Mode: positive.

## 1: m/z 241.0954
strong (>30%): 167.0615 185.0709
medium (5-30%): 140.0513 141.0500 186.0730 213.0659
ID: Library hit: CCOC(=O)c1cc2c3ccccc3nc-2c[nH]1; C14H12N2O2; [M+H]+. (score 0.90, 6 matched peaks). tR 4.5 min.
Peak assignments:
m/z 185.0709 C11H9N2O+ (C3H4O lost)
m/z 213.0659 C12H9N2O2+ (C2H4 lost)

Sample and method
Source given for the study: food metagenome
MS platform: maXis
Material: food and beverage
Extract: ethanol
Method: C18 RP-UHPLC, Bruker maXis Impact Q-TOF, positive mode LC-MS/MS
Dataset: Global Foodomics dataset 3500
MassIVE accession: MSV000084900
